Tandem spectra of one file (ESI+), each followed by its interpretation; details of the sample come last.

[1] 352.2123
97.0286 ... 3 "C5H5O2+"
101.0599 ... 7 "C5H9O2+"
105.0701 ... 6 "C8H9+"
107.0857 ... 3 "C8H11+"
109.0649 ... 3 "C7H9O+"
117.0550 ... 5 "C5H9O3+"
119.0855 ... 9 "C9H11+"
121.1013 ... 6 "C9H13+"
123.0803 ... 9 "C8H11O+"
133.1018 ... 5 "C10H13+"
137.1329 ... 5 "C10H17+"
147.1171 ... 3 "C11H15+"
151.0756 ... 11 "C9H11O2+"
161.1326 ... 24 "C12H17+"
179.1435 ... 5 "C12H19O+"
188.1434 ... 8 "C13H18N+"
189.1275 ... 25 "C13H17O+"
207.1385 ... 20 "C13H19O2+"
216.1391 ... 8 "C14H18NO+"
234.1489 ... 20 "C14H20NO2+"
292.1917 ... 3 "C17H26NO3+ (loss of C2H4O2)"
296.0450 ... 5
316.1927 ... 5
320.1135 ... 11
334.1300 ... 3
334.1658 ... 4
334.2014 ... 31 "C19H28NO4+ (loss of H2O)"
352.2139 ... 100 "C19H30NO5+ (precursor)"
Which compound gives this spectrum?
The ion is C19H30NO5+. Eluted at 320 s.

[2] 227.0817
140.0493 ... 1
185.0710 ... 75 "C11H9N2O+ (loss of C2H2O)"
213.0660 ... 100 "C12H9N2O2+ (loss of CH2)"
227.0817 ... 28 "C13H11N2O2+ (precursor)"
Annotation?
Likely formula C13H10N2O2 ([M+H]+, ion C13H11N2O2+). Eluted at 332 s.
Possible structures for C13H10N2O2 [M+H]+ (probability): methyl 9H-pyrido[3,4-b]indole-3-carboxylate, COC(=O)c1cc2c(cn1)[nH]c1ccccc12, p=0.41; COC(=O)c1nccc2c1[nH]c1ccccc12, p=0.27; COC(=O)c1[nH]ccc2c3ccccc3nc1-2, p=0.04; something else, p=0.28

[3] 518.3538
87.0444 ... 10 "C4H7O2+"
88.0218 ... 3
89.0599 ... 100 "C4H9O2+"
101.0597 ... 3
103.0755 ... 9 "C5H11O2+"
117.0910 ... 15 "C6H13O2+"
119.0853 ... 3
122.1512 ... 2
131.0703 ... 5 "C6H11O3+"
133.0861 ... 79 "C6H13O3+"
134.0271 ... 13
145.0871 ... 2
149.0963 ... 2
161.1177 ... 3
175.1323 ... 3
177.1125 ... 26 "C8H17O4+"
210.0822 ... 2
247.0066 ... 2
283.1762 ... 2
327.2006 ... 27 "C14H31O8+"
447.3495 ... 4
501.3280 ... 8 "C23H49O11+ (loss of NH3)"
What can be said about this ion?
Likely formula C23H48O11 ([M+NH4]+, ion C23H52NO11+). Eluted at 319 s.

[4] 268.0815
120.0444 ... 6 "C7H6NO+"
146.0237 ... 2
148.0392 ... 2
152.0343 ... 2
164.0345 ... 1
166.0501 ... 46 "C8H8NO3+"
176.0344 ... 9 "C9H6NO3+ (loss of C3H8O3)"
180.0294 ... 5 "C8H6NO4+ (loss of C4H8O2)"
180.0656 ... 1
194.0450 ... 15 "C9H8NO4+ (loss of C3H6O2)"
208.0607 ... 5 "C10H10NO4+ (loss of C2H4O2)"
222.0401 ... 98 "C10H8NO5+ (loss of C2H6O)"
236.0556 ... 100 "C11H10NO5+ (loss of CH4O)"
254.0660 ... 5 "C11H12NO6+ (loss of CH2)"
268.0816 ... 35 "C12H14NO6+ (precursor)"
Which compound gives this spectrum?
Likely formula C12H13NO6 ([M+H]+, ion C12H14NO6+). Eluted at 320 s.

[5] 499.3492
83.0858 ... 3
96.0809 ... 19 "C6H10N+"
100.0757 ... 5 "C5H10NO+"
100.1122 ... 19 "C6H14N+"
111.0442 ... 7 "C6H7O2+"
114.0914 ... 42 "C6H12NO+"
128.0707 ... 16 "C6H10NO2+"
129.0910 ... 32 "C7H13O2+"
140.0706 ... 6 "C7H10NO2+"
146.1176 ... 3
178.1228 ... 5 "C11H16NO+"
182.1541 ... 26 "C11H20NO+"
206.1179 ... 19 "C12H16NO2+"
209.1652 ... 16 "C12H21N2O+"
210.1491 ... 100 "C12H20NO2+"
224.1285 ... 30 "C12H18NO3+"
227.1757 ... 15 "C12H23N2O2+"
228.1597 ... 15 "C12H22NO3+"
244.2020 ... 22 "C12H26N3O2+"
256.1543 ... 30 "C13H22NO4+"
336.2286 ... 8 "C18H30N3O3+"
337.2122 ... 25 "C18H29N2O4+"
354.2390 ... 15 "C18H32N3O4+"
355.2599 ... 16 "C19H35N2O4+"
372.2862 ... 20 "C19H38N3O4+"
481.3387 ... 10 "C25H45N4O5+ (loss of H2O)"
482.3229 ... 36 "C25H44N3O6+ (loss of NH3)"
499.3495 ... 67 "C25H47N4O6+ (precursor)"
What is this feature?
Likely formula C25H46N4O6 ([M+H]+, ion C25H47N4O6+). Eluted at 315 s.

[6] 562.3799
87.0441 ... 12 "C4H7O2+"
89.0598 ... 100 "C4H9O2+"
103.0756 ... 5 "C5H11O2+"
107.0704 ... 4
117.0911 ... 23 "C6H13O2+"
131.0705 ... 5 "C6H11O3+"
132.0214 ... 1
133.0860 ... 82 "C6H13O3+"
147.1023 ... 3
161.1181 ... 1
175.1334 ... 5 "C9H19O3+"
177.1125 ... 27 "C8H17O4+"
191.1269 ... 2
221.1383 ... 2
283.1755 ... 5 "C12H27O7+"
327.2023 ... 4 "C14H31O8+"
353.2141 ... 1
366.8724 ... 1
371.2282 ... 27 "C16H35O9+"
413.1246 ... 1
429.2715 ... 4 "C19H41O10+"
447.3466 ... 5
475.1544 ... 1
487.3062 ... 1
492.7576 ... 1
545.3536 ... 2
What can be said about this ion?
Likely formula C25H52O12 ([M+NH4]+, ion C25H56NO12+). Eluted at 326 s.
Possible structures for C25H52O12 [M+NH4]+ (probability): CC(C)OCCOCCOCCOCCOCCOCCOCCOCCOCCOCCOCCO, p=0.06; CCOCCOCCOCCOCCOCCOCCOCCOCCOCCOCCOCCOC, p=0.05; CC(COCCOCCOCCOCCOCCO)OCC(C)OCC(C)OCCOCCOCCO (in silico), p=0.04; something else, p=0.85

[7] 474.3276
86.0966 ... 1
87.0441 ... 7 "C4H7O2+"
89.0598 ... 100 "C4H9O2+"
95.0494 ... 1
100.1122 ... 1
101.0598 ... 2
103.0755 ... 9 "C5H11O2+"
107.0703 ... 4
117.0910 ... 26 "C6H13O2+"
131.0701 ... 2
133.0860 ... 69 "C6H13O3+"
147.1020 ... 5 "C7H15O3+"
175.1331 ... 5 "C9H19O3+"
177.1125 ... 20 "C8H17O4+"
191.1282 ... 4
195.1228 ... 5 "C8H19O5+"
239.1487 ... 5 "C10H23O6+"
245.1177 ... 1
283.1751 ... 43 "C12H27O7+"
319.1127 ... 1
341.2183 ... 12 "C15H33O8+"
399.2577 ... 4 "C18H39O9+ (loss of C3H9NO)"
407.1364 ... 1
447.3457 ... 6
448.3501 ... 2
457.2998 ... 8 "C21H45O10+ (loss of NH3)"
What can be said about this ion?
Likely formula C21H44O10 ([M+NH4]+, ion C21H48NO10+). Eluted at 308 s.
Possible structures for C21H44O10 [M+NH4]+ (probability): CC(CO)OCC(C)OCC(C)OCCOCCOCCOCCOCCOCCO (in silico), p=0.15; CC(O)COC(C)COC(C)COCCOCCOCCOCCOCCOCCO (in silico), p=0.04; something else, p=0.81

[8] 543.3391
83.0857 ... 5 "C6H11+"
100.1121 ... 23 "C6H14N+"
118.0499 ... 16 "C4H8NO3+"
126.0914 ... 47 "C7H12NO+"
130.0499 ... 15 "C5H8NO3+"
142.1228 ... 7 "C8H16NO+"
168.1021 ... 18 "C9H14NO2+"
200.1283 ... 100 "C10H18NO3+"
209.1655 ... 7 "C12H21N2O+"
210.1492 ... 13 "C12H20NO2+"
217.1549 ... 16 "C10H21N2O3+"
226.1925 ... 5 "C12H24N3O+"
268.2025 ... 5 "C14H26N3O2+"
294.1810 ... 7 "C15H24N3O3+"
295.1651 ... 13 "C15H23N2O4+"
326.2074 ... 10 "C16H28N3O4+"
327.1913 ... 56 "C16H27N2O5+"
343.3067 ... 13 "C18H39N4O2+"
393.2862 ... 4
411.2975 ... 10 "C21H39N4O4+"
426.2965 ... 4 "C22H40N3O5+"
435.2949 ... 4 "C22H43O8+"
443.3230 ... 33 "C22H43N4O5+"
467.3230 ... 14 "C24H43N4O5+ (loss of C2H4O3)"
479.2854 ... 4 "C24H39N4O6+ (loss of C2H8O2)"
511.3119 ... 13 "C25H43N4O7+ (loss of CH4O)"
525.3278 ... 5 "C26H45N4O7+ (loss of H2O)"
543.3394 ... 51 "C26H47N4O8+ (precursor)"
Identity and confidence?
Likely formula C26H46N4O8 ([M+H]+, ion C26H47N4O8+). Eluted at 318 s.
Possible structures for C26H46N4O8 [M+H]+ (probability): COC(=O)CC(=O)NCCCCCCNC(=O)CCCCC(=O)NCCCCCCNC(=O)CC(=O)OC (in silico), p=0.16; something else, p=0.84

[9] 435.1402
182.0813 ... 5 "C9H12NO3+"
229.0976 ... 13 "C13H13N2O2+"
241.0977 ... 5 "C14H13N2O2+"
243.0774 ... 13 "C13H11N2O3+"
255.0775 ... 5 "C14H11N2O3+"
257.0925 ... 14 "C14H13N2O3+"
269.0919 ... 19 "C15H13N2O3+"
270.1003 ... 11 "C15H14N2O3+•"
271.0716 ... 10 "C14H11N2O4+"
271.1069 ... 7 "C15H15N2O3+"
279.0758 ... 6
281.0920 ... 5 "C16H13N2O3+"
285.1231 ... 18 "C16H17N2O3+"
297.0865 ... 30 "C16H13N2O4+"
298.0952 ... 10
299.1024 ... 8 "C16H15N2O4+"
311.1008 ... 9
313.1178 ... 51 "C17H17N2O4+"
315.0970 ... 4 "C16H15N2O5+"
325.0815 ... 18 "C17H13N2O5+"
329.1125 ... 7 "C17H17N2O5+"
331.0912 ... 11 "C13H17NO9+•"
343.0911 ... 4
357.1078 ... 15 "C18H17N2O6+ (loss of C2H6O3)"
375.1181 ... 10 "C18H19N2O7+ (loss of C2H4O2)"
385.0995 ... 7
389.1316 ... 7
417.1291 ... 100 "C20H21N2O8+ (loss of H2O)"
Which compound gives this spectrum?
Best ion formula, uncertain: C20H23N2O9+. Eluted at 319 s.

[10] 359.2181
83.0857 ... 6 "C6H11+"
84.0810 ... 3
100.1121 ... 20 "C6H14N+"
111.0442 ... 6 "C6H7O2+"
115.0755 ... 3
117.1385 ... 3
118.0499 ... 17 "C4H8NO3+"
126.0914 ... 44 "C7H12NO+"
130.0500 ... 15 "C5H8NO3+"
142.1229 ... 6 "C8H16NO+"
168.1020 ... 17 "C9H14NO2+"
182.1544 ... 3
185.1286 ... 4
200.1283 ... 100 "C10H18NO3+"
210.1492 ... 14 "C12H20NO2+"
217.1550 ... 18 "C10H21N2O3+"
237.1439 ... 8 "C9H21N2O5+"
246.1490 ... 3
253.1544 ... 6 "C13H21N2O3+"
259.2016 ... 8 "C13H27N2O3+"
295.1651 ... 14 "C15H23N2O4+ (loss of C2H8O2)"
323.2123 ... 5
327.1915 ... 63 "C16H27N2O5+ (loss of CH4O)"
332.2173 ... 12
341.2229 ... 21
341.7234 ... 5
350.2283 ... 48
350.7300 ... 10
What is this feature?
Likely formula C17H30N2O6 ([M+H]+, ion C17H31N2O6+). Eluted at 321 s.

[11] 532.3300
87.0442 ... 6 "C4H7O2+"
89.0599 ... 17 "C4H9O2+"
101.0598 ... 1
103.0754 ... 4
117.0548 ... 100 "C5H9O3+"
117.0912 ... 1
133.0861 ... 12 "C6H13O3+"
147.1019 ... 3
161.0810 ... 11 "C7H13O4+"
177.1123 ... 3
399.2211 ... 1
447.3491 ... 2
Best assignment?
Likely formula C23H46O12 ([M+NH4]+, ion C23H50NO12+). Class: Carboxylic acids and derivatives. Eluted at 335 s.
Possible structures for C23H46O12 [M+NH4]+ (probability): CCOCCOCCOCCOCCOCCOCCOCCOCCOCCOCC(=O)OC, p=0.30; CCOC(=O)CCOCCOCCOCCOCCOCCOCCOCCOCCOCCO, p=0.08; something else, p=0.62

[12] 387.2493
83.0493 ... 1
83.0858 ... 2
97.0648 ... 1
100.0758 ... 2
100.1121 ... 21 "C6H14N+"
111.0442 ... 9 "C6H7O2+"
115.0754 ... 2
117.1390 ... 1
126.0914 ... 2
128.0707 ... 11 "C6H10NO2+"
129.0548 ... 2
140.0708 ... 5 "C7H10NO2+"
143.0703 ... 1
147.1170 ... 2
182.1542 ... 26 "C11H20NO+"
192.1382 ... 1
209.1653 ... 3
210.1492 ... 100 "C12H20NO2+"
227.1759 ... 9 "C12H23N2O2+"
228.1598 ... 18 "C12H22NO3+"
242.1752 ... 17 "C13H24NO3+"
245.1865 ... 3
259.2018 ... 9 "C13H27N2O3+"
337.2122 ... 28 "C18H29N2O4+ (loss of CH6O2)"
355.1285 ... 1
355.2233 ... 9 "C18H31N2O5+ (loss of CH4O)"
369.2389 ... 25 "C19H33N2O5+ (loss of H2O)"
387.2494 ... 12 "C19H35N2O6+ (precursor)"
Annotation?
Likely formula C19H34N2O6 ([M+H]+, ion C19H35N2O6+). Eluted at 321 s.

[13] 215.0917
81.0700 ... 2
85.0650 ... 62 "C5H9O+"
93.0699 ... 2
95.0492 ... 19 "C6H7O+"
95.0855 ... 4 "C7H11+"
97.0645 ... 2
109.0648 ... 5 "C7H9O+"
111.0807 ... 7 "C7H11O+"
113.0597 ... 3
119.0854 ... 3
123.0442 ... 9 "C7H7O2+ (loss of C3H8O3)"
127.0755 ... 100 "C7H11O2+ (loss of C3H4O3)"
129.0911 ... 2
137.0598 ... 4
137.0961 ... 3
141.0548 ... 13 "C7H9O3+ (loss of C3H6O2)"
151.0753 ... 2
155.0705 ... 37 "C8H11O3+ (loss of C2H4O2)"
155.1065 ... 3
165.0911 ... 2
169.0860 ... 4 "C9H13O3+ (loss of CH2O2)"
169.1009 ... 2
173.0707 ... 3
173.0812 ... 3
183.0656 ... 7 "C9H11O4+ (loss of CH4O)"
187.0968 ... 2
198.1491 ... 2
201.0662 ... 2
Which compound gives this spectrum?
The ion is C10H15O5+. Eluted at 305 s.

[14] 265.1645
85.0649 ... 1
87.0441 ... 4 "C4H7O2+"
91.0391 ... 8 "C3H7O3+"
95.0491 ... 1
105.0700 ... 1
117.0545 ... 1
117.0912 ... 4 "C6H13O2+"
119.0859 ... 1
131.0704 ... 100 "C6H11O3+"
135.0805 ... 1
145.0652 ... 1
145.0862 ... 7 "C7H13O3+"
145.1013 ... 2
149.0811 ... 4 "C6H13O4+"
149.0957 ... 1
159.0807 ... 2
159.1174 ... 1
173.0963 ... 2
177.0910 ... 2
187.0758 ... 1
187.1121 ... 2
191.0706 ... 2
205.0860 ... 2
205.1227 ... 1
219.1391 ... 1
233.0669 ... 1
234.0509 ... 3
247.1313 ... 2
Best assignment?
Likely formula C12H24O6 ([M+H]+, ion C12H25O6+). Eluted at 302 s.

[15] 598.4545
100.1124 ... 19 "C6H14N+"
114.0915 ... 12 "C6H12NO+"
128.0706 ... 3 "C6H10NO2+"
129.0910 ... 2 "C7H13O2+"
140.0690 ... 3 "C5H8N4O+•"
150.0657 ... 2 "C7H8N3O+"
182.1539 ... 2 "C11H20NO+"
209.1651 ... 7 "C12H21N2O+"
210.1491 ... 11 "C12H20NO2+"
224.1296 ... 3
232.0165 ... 2
256.1530 ... 3 "C11H20N4O3+•"
294.9435 ... 2
300.0229 ... 2
305.1572 ... 2
343.3049 ... 3
372.2853 ... 9 "C19H38N3O4+"
433.1577 ... 2
453.3441 ... 4 "C24H45N4O4+"
476.5232 ... 2
554.4321 ... 2
580.4427 ... 2 "C31H58N5O5+ (loss of H2O)"
598.4539 ... 100 "C31H60N5O6+ (precursor)"
Annotation?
Likely formula C31H59N5O6 ([M+H]+, ion C31H60N5O6+). Eluted at 302 s.

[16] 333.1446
95.0492 ... 4 "C6H7O+"
109.0648 ... 2
122.0600 ... 4
125.0603 ... 4
150.0559 ... 2
152.0712 ... 3
185.0979 ... 3
199.0605 ... 13 "C9H11O5+"
216.1038 ... 4
227.1216 ... 8
228.0902 ... 9
229.0982 ... 6 "C13H13N2O2+"
240.0896 ... 12 "C14H12N2O2+•"
241.0978 ... 15 "C14H13N2O2+ (loss of C3H8O3)"
241.1221 ... 3
245.0936 ... 3
255.1131 ... 32 "C15H15N2O2+ (loss of C2H6O3)"
255.1388 ... 2
256.0968 ... 8 "C15H14NO3+ (loss of C2H7NO2)"
259.1079 ... 12 "C14H15N2O3+ (loss of C3H6O2)"
268.0850 ... 4
273.1237 ... 83 "C15H17N2O3+ (loss of C2H4O2)"
283.1079 ... 35 "C16H15N2O3+ (loss of CH6O2)"
287.1385 ... 4 "C16H19N2O3+ (loss of CH2O2)"
288.1237 ... 6 "C16H18NO4+ (loss of CH3NO)"
301.1183 ... 100 "C16H17N2O4+ (loss of CH4O)"
315.1305 ... 10
316.1165 ... 2
What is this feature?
Likely formula C17H20N2O5 ([M+H]+, ion C17H21N2O5+). Eluted at 346 s.

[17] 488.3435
87.0441 ... 4
89.0599 ... 85 "C4H9O2+"
95.0495 ... 2
99.0808 ... 2
101.0601 ... 3
103.0758 ... 12 "C5H11O2+"
113.0598 ... 2
115.0757 ... 4
117.0553 ... 3
117.0912 ... 64 "C6H13O2+"
131.0705 ... 100 "C6H11O3+"
133.0861 ... 70 "C6H13O3+"
139.0758 ... 2
145.0870 ... 2
147.1020 ... 8 "C7H15O3+"
151.0970 ... 3
153.0543 ... 2
167.0701 ... 2
175.1331 ... 25 "C9H19O3+"
177.1122 ... 15 "C8H17O4+"
215.1066 ... 2
233.1756 ... 3
239.1495 ... 37 "C10H23O6+"
297.1907 ... 16 "C13H29O7+"
330.1066 ... 2
413.2729 ... 2
447.3477 ... 14
471.3164 ... 8 "C22H47O10+ (loss of NH3)"
Which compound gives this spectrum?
Likely formula C22H46O10 ([M+NH4]+, ion C22H50NO10+). Class: Organooxygen compounds. Eluted at 337 s.
Possible structures for C22H46O10 [M+NH4]+ (probability): CC(CO)OCC(C)OCC(C)OCC(C)OCCOCCOCCOCCOCCO (in silico), p=0.16; CC(O)COC(C)COC(C)COC(C)COCCOCCOCCOCCOCCO (in silico), p=0.03; something else, p=0.81

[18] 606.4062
87.0442 ... 11 "C4H7O2+"
89.0598 ... 100 "C4H9O2+"
103.0755 ... 2
107.0703 ... 2
117.0545 ... 1
117.0911 ... 20 "C6H13O2+"
131.0703 ... 10 "C6H11O3+"
133.0860 ... 86 "C6H13O3+"
140.0694 ... 1
147.1015 ... 1
161.1177 ... 1
175.0957 ... 2
175.1335 ... 2
177.1123 ... 26 "C8H17O4+"
191.1278 ... 1
201.1321 ... 1
221.1393 ... 4 "C10H21O5+"
279.3061 ... 1
327.2000 ... 2
328.3726 ... 1
371.2284 ... 2
415.2553 ... 14 "C18H39O10+"
447.3477 ... 5
448.3527 ... 1
473.2949 ... 2
531.3373 ... 1
546.1857 ... 1
Annotation?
Likely formula C27H56O13 ([M+NH4]+, ion C27H60NO13+). Eluted at 333 s.

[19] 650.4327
87.0441 ... 14 "C4H7O2+"
89.0598 ... 100 "C4H9O2+"
92.9621 ... 1
117.0551 ... 1
117.0911 ... 16 "C6H13O2+"
131.0702 ... 10 "C6H11O3+"
133.0861 ... 69 "C6H13O3+"
167.9204 ... 1
175.0967 ... 4
175.1331 ... 2
177.1125 ... 20 "C8H17O4+"
219.1250 ... 1
221.1388 ... 2
263.2834 ... 1
280.3102 ... 1
283.1726 ... 2
371.2261 ... 1
447.3474 ... 2
459.2816 ... 11 "C20H43O11+"
517.3204 ... 2
Identity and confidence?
Likely formula C29H60O14 ([M+NH4]+, ion C29H64NO14+). Eluted at 340 s.

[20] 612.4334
96.0807 ... 11 "C6H10N+"
100.1121 ... 21 "C6H14N+"
111.0444 ... 7 "C6H7O2+"
114.0915 ... 73 "C6H12NO+"
128.0708 ... 12 "C6H10NO2+"
129.0910 ... 15 "C7H13O2+"
182.1543 ... 22 "C11H20NO+"
206.1177 ... 12 "C12H16NO2+"
209.1651 ... 20 "C12H21N2O+"
210.1491 ... 100 "C12H20NO2+"
224.1284 ... 15 "C12H18NO3+"
227.1752 ... 9 "C12H23N2O2+"
228.1595 ... 14 "C12H22NO3+"
241.1553 ... 8 "C12H21N2O3+"
242.1746 ... 7 "C13H24NO3+"
256.1546 ... 11 "C13H22NO4+"
336.2287 ... 12 "C18H30N3O3+"
337.2122 ... 18 "C18H29N2O4+"
354.2391 ... 6 "C18H32N3O4+"
355.2599 ... 7 "C19H35N2O4+"
357.2870 ... 17 "C18H37N4O3+"
369.2392 ... 8 "C19H33N2O5+"
372.2872 ... 10
467.3204 ... 8
482.3218 ... 12 "C25H44N3O6+"
594.4213 ... 12 "C31H56N5O6+ (loss of H2O)"
595.4081 ... 14 "C31H55N4O7+ (loss of NH3)"
612.4347 ... 81 "C31H58N5O7+ (precursor)"
Annotation?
Likely formula C31H57N5O7 ([M+H]+, ion C31H58N5O7+). Eluted at 331 s.

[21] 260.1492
97.0649 ... 17 "C6H9O+"
99.0442 ... 100 "C5H7O2+"
100.0392 ... 19 "C4H6NO2+"
101.0595 ... 24 "C5H9O2+"
114.0915 ... 62 "C6H12NO+"
115.0391 ... 38 "C5H7O3+"
123.0805 ... 12 "C8H11O+"
129.0547 ... 5 "C6H9O3+"
129.0911 ... 37 "C7H13O2+"
137.0965 ... 15 "C9H13O+"
147.0808 ... 5 "C10H11O+"
151.0755 ... 14 "C9H11O2+"
165.0912 ... 12 "C10H13O2+ (loss of C2H9NO3)"
168.1022 ... 24 "C9H14NO2+ (loss of C3H8O3)"
169.0865 ... 15 "C9H13O3+ (loss of C3H9NO2)"
183.1021 ... 10 "C10H15O3+ (loss of C2H7NO2)"
193.0855 ... 20 "C11H13O3+ (loss of CH9NO2)"
196.0970 ... 25 "C10H14NO3+ (loss of C2H8O2)"
200.0376 ... 5
200.0925 ... 13 "C9H14NO4+ (loss of C3H8O)"
201.1129 ... 13 "C10H17O4+ (loss of C2H5NO)"
207.1385 ... 32
211.0969 ... 42 "C11H15O4+ (loss of CH7NO)"
214.1083 ... 12 "C10H16NO4+ (loss of C2H6O)"
219.0999 ... 6
225.1488 ... 19
228.0659 ... 18
228.1234 ... 83 "C11H18NO4+ (loss of CH4O)"
Which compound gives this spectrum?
Likely formula C12H21NO5 ([M+H]+, ion C12H22NO5+). Eluted at 309 s.

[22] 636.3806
87.0441 ... 14 "C4H7O2+"
89.0598 ... 100 "C4H9O2+"
103.0753 ... 2
107.0705 ... 3
117.0547 ... 25 "C5H9O3+"
117.0910 ... 3
131.0705 ... 4
133.0860 ... 63 "C6H13O3+"
147.1014 ... 2
161.0810 ... 2
175.0967 ... 3
177.1125 ... 20 "C8H17O4+"
221.1389 ... 4
239.1491 ... 1
243.0877 ... 2
283.1753 ... 2
415.2532 ... 1
447.3488 ... 3
503.3087 ... 6
Which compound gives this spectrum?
Likely formula C27H54O15 ([M+NH4]+, ion C27H58NO15+). Class: Carboxylic acids and derivatives. Eluted at 315 s.
Possible structures for C27H54O15 [M+NH4]+ (probability): O=C(O)CCOCCOCCOCCOCCOCCOCCOCCOCCOCCOCCOCCOCCO, p=0.18; COC(=O)COCCOCCOCCOCCOCCOCCOCCOCCOCCOCCOCCOCCO, p=0.13; O=COCCOCCOCCOCCOCCOCCOCCOCCOCCOCCOCCOCCOCCO (in silico), p=0.05; something else, p=0.64

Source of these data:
Sample origin: Pseudo-nitzschia delicatissima
Mass spectrometer: Q-Exactive
Sample metadata: material: culture dissolved organic matter; extract: unfiltered
Study: Pseudonitzschia Metabolomes
